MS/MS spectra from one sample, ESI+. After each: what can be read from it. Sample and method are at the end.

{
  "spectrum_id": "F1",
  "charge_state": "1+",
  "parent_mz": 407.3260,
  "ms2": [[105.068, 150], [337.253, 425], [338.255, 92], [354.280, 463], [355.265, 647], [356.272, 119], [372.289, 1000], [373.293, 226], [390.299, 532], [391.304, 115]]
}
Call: Composition C24H43N2O3+; not identified further. Class: Steroids and steroid derivatives. Estimated probability 1.00. It comes off at 15.7 min.
Annotated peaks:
  105.068 = C8H9+
  354.280 = C24H36NO+ (loss of 2 H2O + NH3)
  372.289 = C24H38NO2+ (loss of H2O + NH3)
  390.299 = C24H40NO3+ (loss of NH3)

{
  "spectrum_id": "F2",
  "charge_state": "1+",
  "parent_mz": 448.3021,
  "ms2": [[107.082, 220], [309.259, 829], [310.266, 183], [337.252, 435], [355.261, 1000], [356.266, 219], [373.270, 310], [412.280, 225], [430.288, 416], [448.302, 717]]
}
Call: Likely formula C26H41NO5 ([M+H]+, ion C26H42NO5+). Class: Steroids and steroid derivatives. Estimated probability 0.91. It comes off at 15.8 min.
Annotated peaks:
  309.259 = C23H33+ (loss of C3H9NO5)
  337.252 = C24H33O+ (loss of C2H9NO4)
  355.261 = C24H35O2+ (loss of C2H7NO3)
  373.270 = C24H37O3+ (loss of C2H5NO2)
  412.280 = C26H38NO3+ (loss of 2 H2O)
  448.302 = C26H42NO5+ precursor
Candidates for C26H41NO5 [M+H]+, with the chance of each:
  CC(CCC(=O)NCC(=O)O)C1CCC2C3CCC4CC(O)CCC4(C)C3CC(=O)C12C (in silico) (0.15)
  7-oxo-glycolithocholate, CC(CCC(=O)NCC(=O)O)C1CCC2C3C(=O)CC4CC(O)CCC4(C)C3CCC12C (0.03)
  none of these (0.82)

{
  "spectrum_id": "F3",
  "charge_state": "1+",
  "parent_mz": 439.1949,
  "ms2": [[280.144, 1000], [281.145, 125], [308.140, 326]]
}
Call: Likely formula C23H26N4O5 ([M+H]+, ion C23H27N4O5+). Class: Carboxylic acids and derivatives. Estimated probability 0.92. It comes off at 16.3 min.
Annotated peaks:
  280.144 = C17H18N3O+ (loss of C6H9NO4)
  308.140 = C18H18N3O2+ (loss of C5H9NO3)

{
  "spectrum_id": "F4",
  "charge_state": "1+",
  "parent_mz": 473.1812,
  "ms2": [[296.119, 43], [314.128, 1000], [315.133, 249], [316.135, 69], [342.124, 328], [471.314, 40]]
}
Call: Likely formula C26H24N4O5 ([M+H]+, ion C26H25N4O5+). Class: Carboxylic acids and derivatives. Estimated probability 0.95. It comes off at 16.4 min.
Annotated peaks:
  296.119 = C20H14N3+ (loss of C6H11NO5)
  314.128 = C20H16N3O+ (loss of C6H9NO4)
  342.124 = C21H16N3O2+ (loss of C5H9NO3)

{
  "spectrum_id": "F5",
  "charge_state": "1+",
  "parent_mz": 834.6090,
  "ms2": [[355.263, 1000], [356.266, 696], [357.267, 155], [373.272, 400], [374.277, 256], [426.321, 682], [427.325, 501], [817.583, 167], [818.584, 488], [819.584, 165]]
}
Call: Composition C48H84NO10+; not identified further. Class: Steroids and steroid derivatives. Estimated probability 0.97. It comes off at 16.4 min.
Annotated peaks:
  355.263 = C24H35O2+
  373.272 = C24H37O3+
  426.321 = C24H44NO5+
  817.583 = C48H81O10+ (loss of NH3)

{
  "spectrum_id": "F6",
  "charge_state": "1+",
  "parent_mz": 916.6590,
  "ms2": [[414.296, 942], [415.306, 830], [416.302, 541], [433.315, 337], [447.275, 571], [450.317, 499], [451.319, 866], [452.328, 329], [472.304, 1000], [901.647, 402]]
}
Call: Composition C52H90N3O10+; not identified further. Another ion of the same compound would help confirm this. Estimated probability 0.93. It comes off at 16.9 min.

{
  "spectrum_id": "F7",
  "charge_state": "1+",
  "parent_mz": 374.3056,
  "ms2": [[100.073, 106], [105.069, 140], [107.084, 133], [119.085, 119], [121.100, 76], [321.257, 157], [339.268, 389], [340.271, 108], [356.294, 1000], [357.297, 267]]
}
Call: Tentative composition C24H40NO2+. Another ion of the same compound would help confirm this. Estimated probability 0.71. It comes off at 17.1 min.
Annotated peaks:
  105.069 = C8H9+
  107.084 = C8H11+
  119.085 = C9H11+
  121.100 = C9H13+
  321.257 = C24H33+ (loss of 2 H2O + NH3)
  339.268 = C24H35O+ (loss of H2O + NH3)
  356.294 = C24H38NO+ (loss of H2O)

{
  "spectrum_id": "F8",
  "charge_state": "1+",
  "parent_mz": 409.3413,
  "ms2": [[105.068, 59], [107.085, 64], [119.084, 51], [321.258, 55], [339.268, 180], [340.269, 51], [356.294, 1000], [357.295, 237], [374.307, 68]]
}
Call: Level 3: related to the [M+NH4]+ ion of ChenoDeoxyCholic acid, CC(CCC(=O)O)C1CCC2C3C(O)CC4CC(O)CCC4(C)C3CCC12C, with +HN -O (-0.9840 Da). 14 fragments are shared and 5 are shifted. Likely C24H41NO3, observed as [M+NH4]+. Most simply O replaced by NH (such as acid to amide), position undetermined. The link is tentative. It comes off at 17.1 min.
Annotated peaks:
  105.068 = C8H9+
  107.085 = C8H11+
  119.084 = C9H11+
  356.294 = C24H38NO+ (loss of 2 H2O + NH3)
  374.307 = C24H40NO2+ (loss of H2O + NH3)

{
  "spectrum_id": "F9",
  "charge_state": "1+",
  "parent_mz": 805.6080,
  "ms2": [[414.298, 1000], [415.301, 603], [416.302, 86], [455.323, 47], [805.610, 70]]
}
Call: Likely formula C24H41NO3 ([2M+Na]+, ion C48H82N2NaO6+). Class: Steroids and steroid derivatives. Another ion of the same compound would help confirm this. Estimated probability 0.90. It comes off at 17.6 min.

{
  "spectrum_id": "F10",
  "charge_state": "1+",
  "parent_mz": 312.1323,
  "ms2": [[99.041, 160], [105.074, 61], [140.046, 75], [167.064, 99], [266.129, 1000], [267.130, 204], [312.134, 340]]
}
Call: Likely formula C17H17N3O3 ([M+H]+, ion C17H18N3O3+). Estimated probability 0.96. It comes off at 18.4 min.
Annotated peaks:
  266.129 = C16H16N3O+ (loss of CH2O2)
  312.134 = C17H18N3O3+ precursor
Candidates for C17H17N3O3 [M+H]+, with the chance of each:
  CC(C)C(NC(=O)c1cc2c(cn1)[nH]c1ccccc12)C(=O)O (0.46)
  none of these (0.54)

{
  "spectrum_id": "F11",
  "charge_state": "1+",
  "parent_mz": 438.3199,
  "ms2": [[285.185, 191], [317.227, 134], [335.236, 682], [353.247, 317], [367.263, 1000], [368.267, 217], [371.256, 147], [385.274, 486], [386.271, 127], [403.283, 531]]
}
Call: Likely formula C25H40O5 ([M+NH4]+, ion C25H44NO5+). Class: Steroids and steroid derivatives. Estimated probability 0.98. It comes off at 18.6 min.
Annotated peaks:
  317.227 = C17H33O5+ (loss of C8H11N)
  335.236 = C24H31O+ (loss of CH13NO4)
  353.247 = C24H33O2+ (loss of CH11NO3)
  367.263 = C25H35O2+ (loss of H9NO3)
  371.256 = C24H35O3+ (loss of CH9NO2)
  385.274 = C25H37O3+ (loss of 2 H2O + NH3)
  386.271 = C24H36NO3+ (loss of CH8O2)
  403.283 = C25H39O4+ (loss of H2O + NH3)
Candidates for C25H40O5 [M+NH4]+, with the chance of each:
  COC(=O)CCC(C)C1CCC2C3C(=O)CC4CC(O)CCC4(C)C3CC(O)C12C (0.43)
  none of these (0.57)

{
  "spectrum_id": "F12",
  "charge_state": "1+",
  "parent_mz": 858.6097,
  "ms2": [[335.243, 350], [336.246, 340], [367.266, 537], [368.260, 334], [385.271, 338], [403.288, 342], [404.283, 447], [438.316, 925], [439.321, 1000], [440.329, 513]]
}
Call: Likely formula C25H40O5 ([2M+NH4]+, ion C50H84NO10+). Class: Steroids and steroid derivatives. Another ion of the same compound would help confirm this. Estimated probability 0.92. It comes off at 18.7 min.
Annotated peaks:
  335.243 = C17H35O6+
  367.266 = C18H39O7+
  385.271 = C25H37O3+
  440.329 = C32H42N+

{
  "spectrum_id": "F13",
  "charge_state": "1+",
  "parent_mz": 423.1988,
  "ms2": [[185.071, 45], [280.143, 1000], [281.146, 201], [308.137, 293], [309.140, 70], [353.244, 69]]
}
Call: Likely formula C23H26N4O4 ([M+H]+, ion C23H27N4O4+). Class: Carboxylic acids and derivatives. Estimated probability 0.94. It comes off at 19.0 min.
Annotated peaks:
  185.071 = C11H9N2O+
  280.143 = C17H18N3O+ (loss of C6H9NO3)
  308.137 = C18H18N3O2+ (loss of C5H9NO2)
Candidates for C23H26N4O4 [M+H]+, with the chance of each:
  CCC(C)C(NC(=O)c1cc2c(cn1)[nH]c1ccccc12)C(=O)N1CCCC1C(=O)O (0.18)
  CC(C)CC(NC(=O)c1cc2c(cn1)[nH]c1ccccc12)C(=O)N1CCCC1C(=O)O (0.15)
  none of these (0.67)

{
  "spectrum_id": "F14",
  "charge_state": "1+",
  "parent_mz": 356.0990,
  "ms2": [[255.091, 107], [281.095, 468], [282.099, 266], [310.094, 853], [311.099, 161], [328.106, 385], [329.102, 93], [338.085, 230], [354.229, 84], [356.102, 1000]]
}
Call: Likely formula C21H13N3O3 ([M+H]+, ion C21H14N3O3+). Estimated probability 0.93. It comes off at 19.0 min.
Annotated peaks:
  255.091 = C18H11N2+ (loss of C3H3NO3)
  310.094 = C20H12N3O+ (loss of CH2O2)
  328.106 = C20H14N3O2+ (loss of CO)
  356.102 = C21H14N3O3+ precursor
Candidates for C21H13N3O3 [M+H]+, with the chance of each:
  O=C(O)c1cc2c([nH]c3ccccc32)c(=O)c(-c2c[nH]c3ccccc23)n1 (0.33)
  Pityriacitrin B, O=C(O)c1cc2c([nH]c3ccccc32)c(C(=O)c2c[nH]c3ccccc23)n1 (0.04)
  none of these (0.63)

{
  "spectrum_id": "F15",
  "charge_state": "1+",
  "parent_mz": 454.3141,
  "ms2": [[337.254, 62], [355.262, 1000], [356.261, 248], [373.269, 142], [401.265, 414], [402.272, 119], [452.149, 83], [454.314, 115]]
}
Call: Composition C25H44NO6+; not identified further. Class: Steroids and steroid derivatives. Estimated probability 0.99. It comes off at 19.5 min.
Annotated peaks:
  355.262 = C24H35O2+ (loss of CH9NO4)
  356.261 = C23H34NO2+ (loss of C2H10O4)
  373.269 = C24H37O3+ (loss of CH7NO3)
  401.265 = C25H37O4+ (loss of 2 H2O + NH3)
  454.314 = C25H44NO6+ precursor

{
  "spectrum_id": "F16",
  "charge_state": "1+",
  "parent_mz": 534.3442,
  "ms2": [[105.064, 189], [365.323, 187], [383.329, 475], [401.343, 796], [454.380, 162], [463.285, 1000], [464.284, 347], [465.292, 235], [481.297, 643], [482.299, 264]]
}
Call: Composition C27H52NO7S+; not identified further. Class: Steroids and steroid derivatives. Estimated probability 0.99. It comes off at 19.8 min.
Annotated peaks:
  365.323 = C24H45S+ (loss of C3H7NO7)
  383.329 = C24H47OS+ (loss of C3H5NO6)
  401.343 = C24H49O2S+ (loss of C3H3NO5)
  463.285 = C27H43O4S+ (loss of H9NO3)
  464.284 = C26H42NO4S+ (loss of CH10O3)
  481.297 = C27H45O5S+ (loss of 2 H2O + NH3)

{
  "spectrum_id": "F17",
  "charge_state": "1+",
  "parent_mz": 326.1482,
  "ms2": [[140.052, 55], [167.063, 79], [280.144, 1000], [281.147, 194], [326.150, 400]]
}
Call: Likely formula C18H19N3O3 ([M+H]+, ion C18H20N3O3+). Estimated probability 1.00. It comes off at 20.0 min.
Annotated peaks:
  280.144 = C17H18N3O+ (loss of CH2O2)
  326.150 = C18H20N3O3+ precursor
Candidates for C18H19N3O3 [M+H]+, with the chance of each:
  CC(C)CC(NC(=O)c1cc2c(cn1)[nH]c1ccccc12)C(=O)O (0.09)
  CCC(C)C(NC(=O)c1cc2c(cn1)[nH]c1ccccc12)C(=O)O (0.05)
  none of these (0.86)

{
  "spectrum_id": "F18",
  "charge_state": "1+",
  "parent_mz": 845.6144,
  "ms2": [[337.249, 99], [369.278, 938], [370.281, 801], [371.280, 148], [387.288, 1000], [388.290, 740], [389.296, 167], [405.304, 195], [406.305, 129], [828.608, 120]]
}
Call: Composition C50H85O10+; not identified further. Class: Steroids and steroid derivatives. Estimated probability 0.99. It comes off at 20.4 min.
Annotated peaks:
  337.249 = C24H33O+
  369.278 = C25H37O2+
  387.288 = C25H39O3+

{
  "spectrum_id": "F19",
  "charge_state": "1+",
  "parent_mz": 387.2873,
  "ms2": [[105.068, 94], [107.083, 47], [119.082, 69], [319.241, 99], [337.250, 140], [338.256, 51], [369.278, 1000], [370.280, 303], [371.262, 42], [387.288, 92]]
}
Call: Composition C25H39O3+; not identified further. Class: Steroids and steroid derivatives. Estimated probability 0.98. Possibly an in-source product of F18. It comes off at 20.4 min.
Annotated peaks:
  105.068 = C8H9+
  107.083 = C8H11+
  319.241 = C24H31+ (loss of CH8O3)
  337.250 = C24H33O+ (loss of CH6O2)
  369.278 = C25H37O2+ (loss of H2O)
  387.288 = C25H39O3+ precursor

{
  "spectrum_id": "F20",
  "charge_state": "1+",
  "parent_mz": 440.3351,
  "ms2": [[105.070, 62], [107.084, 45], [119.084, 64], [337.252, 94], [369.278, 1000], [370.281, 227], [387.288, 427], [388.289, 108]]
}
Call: [M+NH4]+ of C25H42O5. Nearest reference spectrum Cholic Acid, Methyl Ester, CC12CCC(O)CC1CC(O)C1C2CC(O)C2(C)C(C(C)CCC(=O)OC)CCC12; the fit is partial, so an isomer is as likely. Compound class: Lipids and lipid-like molecules / Steroids and steroid derivatives. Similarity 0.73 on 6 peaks. It comes off at 20.4 min.
Annotated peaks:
  337.252 = C24H33O+ (loss of CH13NO4)
  369.278 = C25H37O2+ (loss of H9NO3)
  387.288 = C25H39O3+ (loss of 2 H2O + NH3)

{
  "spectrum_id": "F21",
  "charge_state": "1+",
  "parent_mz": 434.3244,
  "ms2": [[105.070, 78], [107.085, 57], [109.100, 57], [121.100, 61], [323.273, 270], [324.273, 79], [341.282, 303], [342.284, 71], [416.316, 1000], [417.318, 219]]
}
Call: Tentative: Glycolithocholic acid (C26H43NO4, [M+H]+), CC(CCC(=O)NCC(=O)O)C1CCC2C3CCC4CC(O)CCC4(C)C3CCC12C, or a close isomer. (Lipids and lipid-like molecules > Steroids and steroid derivatives). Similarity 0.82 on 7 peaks. It comes off at 20.7 min.
Annotated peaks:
  323.273 = C24H35+ (loss of C2H9NO4)
  341.282 = C24H37O+ (loss of C2H7NO3)
  416.316 = C26H42NO3+ (loss of H2O)

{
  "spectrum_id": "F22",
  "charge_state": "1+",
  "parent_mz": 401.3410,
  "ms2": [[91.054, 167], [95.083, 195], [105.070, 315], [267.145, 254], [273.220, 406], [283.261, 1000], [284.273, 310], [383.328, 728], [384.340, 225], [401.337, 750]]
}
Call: Composition C27H45O2+; not identified further. Estimated probability 0.99. It comes off at 20.7 min.
Annotated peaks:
  91.054 = C7H7+
  95.083 = C7H11+
  105.070 = C8H9+
  273.220 = C19H29O+ (loss of C8H16O)
  283.261 = C18H35O2+ (loss of C9H10)
  383.328 = C27H43O+ (loss of H2O)
  401.337 = C27H45O2+ precursor
Candidates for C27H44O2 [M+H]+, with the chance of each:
  alfacalcidol, C=C1C(=CC=C2CCCC3(C)C2CCC3C(C)CCCC(C)C)CC(O)CC1O (0.32)
  Cholesta-5,7-diene-1,3-diol, CC(C)CCCC(C)C1CCC2C3=CC=C4CC(O)CC(O)C4(C)C3CCC21C (0.07)
  cholesta-5,7-dien-3beta,25-diol, CC(CCCC(C)(C)O)C1CCC2C3=CC=C4CC(O)CCC4(C)C3CCC21C (0.06)
  cholesta-5,7-dien-3beta,4beta-diol, CC(C)CCCC(C)C1CCC2C3=CC=C4C(O)C(O)CCC4(C)C3CCC21C (0.05)
  CC(C)CCCC(C)C1CCC2C3=C(C(=O)CC21C)C1(C)CCC(O)CC1CC3 (0.04)
  none of these (0.46)

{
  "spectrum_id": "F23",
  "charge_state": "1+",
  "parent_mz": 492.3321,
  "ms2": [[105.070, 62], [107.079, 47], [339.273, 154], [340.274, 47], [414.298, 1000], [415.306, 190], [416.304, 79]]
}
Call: Likely formula C28H45NO6 ([M+H]+, ion C28H46NO6+). Class: Steroids and steroid derivatives. Estimated probability 0.95. It comes off at 20.8 min.
Annotated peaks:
  105.070 = C8H9+
  414.298 = C26H40NO3+ (loss of C2H6O3)
Candidates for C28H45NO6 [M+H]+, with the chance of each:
  CC(=O)OC1CCC2(C)C(CCC3C2CC(O)C2(C)C(C(C)CCC(=O)NCC(=O)O)CCC32)C1 (in silico) (0.09)
  CC(=O)OC1CCC2(C)C(C1)CC(O)C1C2CCC2(C)C(C(C)CCC(=O)NCC(=O)O)CCC12 (in silico) (0.03)
  none of these (0.88)

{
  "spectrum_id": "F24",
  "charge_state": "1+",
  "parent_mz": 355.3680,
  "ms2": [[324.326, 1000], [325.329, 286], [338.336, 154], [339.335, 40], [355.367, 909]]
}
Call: Likely formula C22H46N2O ([M+H]+, ion C22H47N2O+). Estimated probability 0.98. It comes off at 21.7 min.
Annotated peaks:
  324.326 = C21H42NO+ (loss of CH5N)
  338.336 = C22H44NO+ (loss of NH3)
  339.335 = C21H43N2O+ (loss of CH4)
  355.367 = C22H47N2O+ precursor

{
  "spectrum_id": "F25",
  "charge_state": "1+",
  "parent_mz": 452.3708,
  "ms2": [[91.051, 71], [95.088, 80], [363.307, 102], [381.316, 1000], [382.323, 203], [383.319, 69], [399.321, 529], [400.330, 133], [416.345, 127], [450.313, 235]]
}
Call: Composition C25H51NNaO4+; not identified further. Another ion of the same compound would help confirm this. Estimated probability 0.97. It comes off at 22.6 min.

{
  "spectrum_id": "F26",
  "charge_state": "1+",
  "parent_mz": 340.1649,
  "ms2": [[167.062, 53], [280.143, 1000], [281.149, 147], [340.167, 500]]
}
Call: Likely formula C19H21N3O3 ([M+H]+, ion C19H22N3O3+). Estimated probability 0.93. It comes off at 23.7 min.
Annotated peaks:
  167.062 = C11H7N2+ (loss of C8H15NO3)
  280.143 = C17H18N3O+ (loss of C2H4O2)
  340.167 = C19H22N3O3+ precursor
Candidates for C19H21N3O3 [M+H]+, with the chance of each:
  Leu-b-ccme, COC(=O)C(CC(C)C)NC(=O)c1cc2c(cn1)[nH]c1ccccc12 (0.48)
  CCC(C)C(NC(=O)c1cc2c(cn1)[nH]c1ccccc12)C(=O)OC (in silico) (0.03)
  COC(=O)C(CC(C)C)NC(=O)c1nccc2c1[nH]c1ccccc12 (in silico) (0.03)
  none of these (0.46)

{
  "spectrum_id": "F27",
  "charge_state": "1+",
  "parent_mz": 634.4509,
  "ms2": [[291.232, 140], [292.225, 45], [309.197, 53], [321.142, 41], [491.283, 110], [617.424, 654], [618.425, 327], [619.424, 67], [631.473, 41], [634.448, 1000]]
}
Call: Composition C33H64NO10+; not identified further. Estimated probability 0.91. It comes off at 25.1 min.
Annotated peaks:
  291.232 = C19H31O2+
  292.225 = C18H30NO2+
  491.283 = C24H43O10+ (loss of C9H21N)
  617.424 = C33H61O10+ (loss of NH3)
  634.448 = C33H64NO10+ precursor

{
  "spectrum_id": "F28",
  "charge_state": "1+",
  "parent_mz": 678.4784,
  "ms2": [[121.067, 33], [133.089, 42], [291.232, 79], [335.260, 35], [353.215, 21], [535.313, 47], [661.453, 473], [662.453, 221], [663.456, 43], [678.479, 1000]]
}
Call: Likely formula C35H64O11 ([M+NH4]+, ion C35H68NO11+). Estimated probability 0.93. It comes off at 25.4 min.
Annotated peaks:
  291.232 = C19H31O2+
  353.215 = C16H33O8+
  535.313 = C26H47O11+ (loss of C9H21N)
  661.453 = C35H65O11+ (loss of NH3)
  678.479 = C35H68NO11+ precursor
Candidates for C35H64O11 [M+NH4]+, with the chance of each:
  CCCCCCCCCc1ccc(OCCOCCOCCOCCOCCOCCOCCOCCOCCOCCO)cc1 (0.49)
  CC(C)CCCCCCc1ccc(OCCOCCOCCOCCOCCOCCOCCOCCOCCOCCO)cc1 (0.04)
  CCCCCCCCCc1ccccc1OCCOCCOCCOCCOCCOCCOCCOCCOCCOCCO (0.04)
  CC(C)C(C)CC(C)(C)c1ccc(OCCOCCOCCOCCOCCOCCOCCOCCOCCOCCO)cc1 (0.04)
  CCCCCCC(C)(C)c1ccc(OCCOCCOCCOCCOCCOCCOCCOCCOCCOCCO)cc1 (0.04)
  none of these (0.35)

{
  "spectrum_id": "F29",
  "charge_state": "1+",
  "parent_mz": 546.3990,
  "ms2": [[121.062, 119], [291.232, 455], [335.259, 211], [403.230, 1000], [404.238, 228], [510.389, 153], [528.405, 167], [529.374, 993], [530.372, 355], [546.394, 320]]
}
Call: Composition C29H56NO8+; not identified further. Estimated probability 0.92. It comes off at 25.6 min.
Annotated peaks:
  291.232 = C19H31O2+
  403.230 = C20H35O8+ (loss of C9H21N)
  529.374 = C29H53O8+ (loss of NH3)
  530.372 = C28H52NO8+ (loss of CH4)
  546.394 = C29H56NO8+ precursor

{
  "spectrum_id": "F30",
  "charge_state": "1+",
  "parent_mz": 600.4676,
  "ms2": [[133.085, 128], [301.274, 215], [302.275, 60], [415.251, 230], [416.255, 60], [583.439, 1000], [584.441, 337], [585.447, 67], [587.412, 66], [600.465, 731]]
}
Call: Composition C30H66NO10+; not identified further. Class: Organooxygen compounds. Estimated probability 0.96. It comes off at 27.0 min.
Annotated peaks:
  133.085 = C6H13O3+
  301.274 = C18H37O3+
  415.251 = C18H39O10+ (loss of C12H27N)
  583.439 = C30H63O10+ (loss of NH3)
  600.465 = C30H66NO10+ precursor

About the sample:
Species: Bacteria (unidentified marine isolate)
Instrument: micrOTOF-Q II
Preparation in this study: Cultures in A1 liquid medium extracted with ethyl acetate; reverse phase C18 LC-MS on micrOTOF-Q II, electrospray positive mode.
Medium: A1 liquid medium
Material: bacterial culture extract
Extract: ethyl acetate
Method: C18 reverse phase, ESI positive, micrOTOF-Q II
Insecticidal activity class: C
Data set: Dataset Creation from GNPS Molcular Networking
